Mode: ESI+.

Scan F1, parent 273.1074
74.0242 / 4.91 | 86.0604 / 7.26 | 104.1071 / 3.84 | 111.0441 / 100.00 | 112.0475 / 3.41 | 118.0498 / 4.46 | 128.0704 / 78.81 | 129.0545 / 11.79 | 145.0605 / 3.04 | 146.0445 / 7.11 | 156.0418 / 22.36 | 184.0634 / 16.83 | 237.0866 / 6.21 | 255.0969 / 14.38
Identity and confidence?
Ion C11H17N2O6+, likely [M+H]+ of C11H16N2O6; structure open. Elutes at 100 s.
Peak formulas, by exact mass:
m/z 255.0969 C11H15N2O5+ (H2O lost)
m/z 237.0866 C11H13N2O4+ (2 H2O lost)
m/z 184.0634 C11H8N2O+•
m/z 156.0418 C7H8O4+•
m/z 146.0445 C5H8NO4+
m/z 129.0545 C6H9O3+
m/z 128.0704 C6H10NO2+
m/z 118.0498 C4H8NO3+
m/z 111.0441 C6H7O2+
m/z 86.0604 C4H8NO+
m/z 74.0242 C2H4NO2+

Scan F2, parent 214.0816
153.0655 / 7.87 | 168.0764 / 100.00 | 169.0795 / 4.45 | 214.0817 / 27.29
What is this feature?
Ion C8H12N3O4+, likely [M+H]+ of C8H11N3O4; structure open. Class: Carboxylic acids and derivatives. Elutes at 85 s.
Peak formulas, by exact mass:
m/z 214.0817 precursor
m/z 168.0764 C7H10N3O2+ (CH2O2 lost)
m/z 153.0655 C7H9N2O2+ (CH3NO2 lost)

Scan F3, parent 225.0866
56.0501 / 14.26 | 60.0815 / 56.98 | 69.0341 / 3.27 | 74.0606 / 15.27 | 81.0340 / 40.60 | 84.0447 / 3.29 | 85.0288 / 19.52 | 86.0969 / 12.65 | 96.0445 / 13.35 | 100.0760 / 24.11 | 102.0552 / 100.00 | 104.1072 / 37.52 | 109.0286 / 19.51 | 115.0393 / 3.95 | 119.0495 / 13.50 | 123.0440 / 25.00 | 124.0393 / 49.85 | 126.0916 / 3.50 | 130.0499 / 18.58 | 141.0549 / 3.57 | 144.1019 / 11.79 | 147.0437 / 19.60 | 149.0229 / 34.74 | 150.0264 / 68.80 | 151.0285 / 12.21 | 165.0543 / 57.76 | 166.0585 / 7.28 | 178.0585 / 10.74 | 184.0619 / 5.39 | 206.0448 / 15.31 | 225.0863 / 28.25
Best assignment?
Composition C10H13N2O4+; not identified further. Elutes at 99 s.
Peak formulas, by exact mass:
m/z 225.0863 precursor
m/z 165.0543 C9H9O3+ (CH4N2O lost)
m/z 149.0229 C8H5O3+ (C2H8N2O lost)
m/z 147.0437 C9H7O2+ (CH6N2O2 lost)
m/z 130.0499 C5H8NO3+ (C5H5NO lost)
m/z 124.0393 C6H6NO2+
m/z 123.0440 C7H7O2+
m/z 119.0495 C8H7O+
m/z 109.0286 C6H5O2+
m/z 102.0552 C4H8NO2+
m/z 100.0760 C5H10NO+
m/z 96.0445 C5H6NO+
m/z 85.0288 C4H5O2+
m/z 81.0340 C5H5O+
m/z 74.0606 C3H8NO+
m/z 56.0501 C3H6N+

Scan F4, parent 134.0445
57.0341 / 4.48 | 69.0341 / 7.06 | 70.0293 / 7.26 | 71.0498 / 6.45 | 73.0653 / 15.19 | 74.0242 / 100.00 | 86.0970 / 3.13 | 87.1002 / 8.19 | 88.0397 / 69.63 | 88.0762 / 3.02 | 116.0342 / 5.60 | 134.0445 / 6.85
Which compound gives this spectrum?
Composition C4H8NO4+; not identified further. Elutes at 100 s.
Peak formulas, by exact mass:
m/z 134.0445 precursor
m/z 116.0342 C4H6NO3+ (H2O lost)
m/z 88.0397 C3H6NO2+ (CH2O2 lost)
m/z 74.0242 C2H4NO2+ (C2H4O2 lost)
m/z 70.0293 C3H4NO+ (CH2O2 + H2O lost)
m/z 57.0341 C3H5O+ (CH3NO3 lost)

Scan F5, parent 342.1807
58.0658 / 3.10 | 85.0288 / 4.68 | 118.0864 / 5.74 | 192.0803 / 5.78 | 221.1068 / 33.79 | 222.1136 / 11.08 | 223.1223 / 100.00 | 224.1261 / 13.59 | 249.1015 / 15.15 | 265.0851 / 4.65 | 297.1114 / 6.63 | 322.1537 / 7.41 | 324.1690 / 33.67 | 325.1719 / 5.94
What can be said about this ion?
Ion C19H24N3O3+, likely [M+H]+ of C19H23N3O3; structure open. Elutes at 99 s.
Peak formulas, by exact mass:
m/z 324.1690 C19H22N3O2+ (H2O lost)
m/z 249.1015 C16H13N2O+ (C3H11NO2 lost)
m/z 223.1223 C15H15N2+
m/z 221.1068 C15H13N2+
m/z 192.0803 C14H10N+
m/z 118.0864 C5H12NO2+
m/z 85.0288 C4H5O2+

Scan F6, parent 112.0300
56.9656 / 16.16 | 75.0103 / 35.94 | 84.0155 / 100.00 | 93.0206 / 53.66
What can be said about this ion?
Unassigned. Elutes at 106 s.

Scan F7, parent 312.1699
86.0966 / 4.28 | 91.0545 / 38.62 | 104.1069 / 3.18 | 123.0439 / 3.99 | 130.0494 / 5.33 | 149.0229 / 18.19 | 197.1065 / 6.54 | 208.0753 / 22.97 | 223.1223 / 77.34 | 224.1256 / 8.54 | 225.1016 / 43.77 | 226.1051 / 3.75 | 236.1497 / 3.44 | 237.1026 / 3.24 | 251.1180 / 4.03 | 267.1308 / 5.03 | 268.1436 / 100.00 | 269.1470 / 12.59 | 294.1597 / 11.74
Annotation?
Composition C18H22N3O2+; not identified further. Class: Ergoline and derivatives. Elutes at 100 s.
Peak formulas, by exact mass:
m/z 294.1597 C18H20N3O+ (H2O lost)
m/z 268.1436 C16H18N3O+ (C2H4O lost)
m/z 251.1180 C16H15N2O+ (C2H7NO lost)
m/z 225.1016 C14H13N2O+ (C4H9NO lost)
m/z 223.1223 C15H15N2+ (C3H7NO2 lost)
m/z 208.0753 C14H10NO+
m/z 197.1065 C13H13N2+
m/z 91.0545 C7H7+
m/z 86.0966 C5H12N+

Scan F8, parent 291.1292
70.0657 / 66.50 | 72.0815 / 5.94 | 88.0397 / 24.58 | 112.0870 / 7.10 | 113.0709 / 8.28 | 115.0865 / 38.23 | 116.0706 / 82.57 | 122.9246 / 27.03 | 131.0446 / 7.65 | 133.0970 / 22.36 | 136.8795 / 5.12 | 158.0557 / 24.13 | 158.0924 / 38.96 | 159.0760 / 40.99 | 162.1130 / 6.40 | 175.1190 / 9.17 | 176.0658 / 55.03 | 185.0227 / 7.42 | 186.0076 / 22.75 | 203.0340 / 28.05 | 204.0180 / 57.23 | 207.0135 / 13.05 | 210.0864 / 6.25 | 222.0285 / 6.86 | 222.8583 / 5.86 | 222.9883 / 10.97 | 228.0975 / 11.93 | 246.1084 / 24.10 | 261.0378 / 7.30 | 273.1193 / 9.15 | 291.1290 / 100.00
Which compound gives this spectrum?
Best structure, with high confidence: Argininosuccinic acid, N=C(NCCCC(N)C(=O)O)NC(CC(=O)O)C(=O)O (C10H18N4O6, [M+H]+). Class: Carboxylic acids and derivatives. Elutes at 85 s.
Peak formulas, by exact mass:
m/z 291.1290 precursor
m/z 273.1193 C10H17N4O5+ (H2O lost)
m/z 246.1084 C9H16N3O5+ (CH3NO lost)
m/z 228.0975 C9H14N3O4+ (CH5NO2 lost)
m/z 210.0864 C9H12N3O3+ (CH7NO3 lost)
m/z 176.0658 C5H10N3O4+ from *NC(=N)NC(CC(=O)O)C(=O)O
m/z 175.1190 C6H15N4O2+ from *NC(=N)NCCCC(N)C(=O)O
m/z 162.1130 C7H16NO3+
m/z 159.0760 C6H11N2O3+
m/z 158.0924 C6H12N3O2+ from *C(=N)NCCCC(N)C(=O)O
m/z 158.0557 C5H8N3O3+
m/z 133.0970 C5H13N2O2+ from *NCCCC(N)C(=O)O
m/z 131.0446 C4H7N2O3+
m/z 116.0706 C5H10NO2+ from *CCCC(N)C(=O)O
m/z 115.0865 C5H11N2O+
m/z 113.0709 C5H9N2O+
m/z 112.0870 C5H10N3+
m/z 88.0397 C3H6NO2+
m/z 72.0815 C4H10N+
m/z 70.0657 C4H8N+
Structure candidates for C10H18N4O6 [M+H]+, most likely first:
Argininosuccinic acid, N=C(NCCCC(N)C(=O)O)NC(CC(=O)O)C(=O)O (0.95)
not listed (0.05)

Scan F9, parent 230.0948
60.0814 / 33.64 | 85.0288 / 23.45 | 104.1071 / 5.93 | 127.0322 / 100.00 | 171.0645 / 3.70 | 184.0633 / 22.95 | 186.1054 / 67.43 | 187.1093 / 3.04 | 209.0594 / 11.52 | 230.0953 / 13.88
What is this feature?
Tentative: Ergothioneine (C9H15N3O2S, [M+H]+), C[N+](C)(C)C(Cc1c[nH]c(=S)[nH]1)C(=O)[O-], or a close isomer. Elutes at 107 s.
Peak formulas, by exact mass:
m/z 230.0953 precursor
m/z 186.1054 C8H16N3S+ (CO2 lost)
m/z 127.0322 C5H7N2S+
m/z 60.0814 C3H10N+

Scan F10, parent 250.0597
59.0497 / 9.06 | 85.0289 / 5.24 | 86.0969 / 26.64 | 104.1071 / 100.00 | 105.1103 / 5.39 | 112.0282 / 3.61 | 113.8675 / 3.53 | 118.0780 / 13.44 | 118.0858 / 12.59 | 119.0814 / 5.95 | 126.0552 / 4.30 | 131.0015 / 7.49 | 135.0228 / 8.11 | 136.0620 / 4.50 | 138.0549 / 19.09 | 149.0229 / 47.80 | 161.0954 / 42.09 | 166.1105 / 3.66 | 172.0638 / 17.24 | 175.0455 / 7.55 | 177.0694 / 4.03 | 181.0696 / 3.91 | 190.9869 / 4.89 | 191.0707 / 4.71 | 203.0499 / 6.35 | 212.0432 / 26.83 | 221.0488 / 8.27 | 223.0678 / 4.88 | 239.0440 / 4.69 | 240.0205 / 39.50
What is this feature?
Composition C7H18KNO4P+; not identified further. Another ion of the same compound would help confirm this. Elutes at 104 s.
Peak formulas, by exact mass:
m/z 190.9869 C4H9KO4P+ (C3H9N lost)
m/z 104.1071 C5H14NO+
m/z 86.0969 C5H12N+
m/z 59.0497 C3H7O+

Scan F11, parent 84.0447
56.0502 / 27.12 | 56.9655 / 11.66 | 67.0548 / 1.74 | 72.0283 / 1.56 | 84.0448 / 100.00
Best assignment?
Composition C4H6NO+; not identified further. Possibly formed in the source. Elutes at 87 s.
Peak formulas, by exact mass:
m/z 84.0448 precursor
m/z 56.0502 C3H6N+ (CO lost)

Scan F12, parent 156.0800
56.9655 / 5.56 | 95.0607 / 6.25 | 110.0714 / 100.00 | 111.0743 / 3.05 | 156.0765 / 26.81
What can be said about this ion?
Not annotated. Elutes at 83 s.

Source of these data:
The study covers: Bacteria, Fungi
MS platform: Q Exactive Plus
Sample: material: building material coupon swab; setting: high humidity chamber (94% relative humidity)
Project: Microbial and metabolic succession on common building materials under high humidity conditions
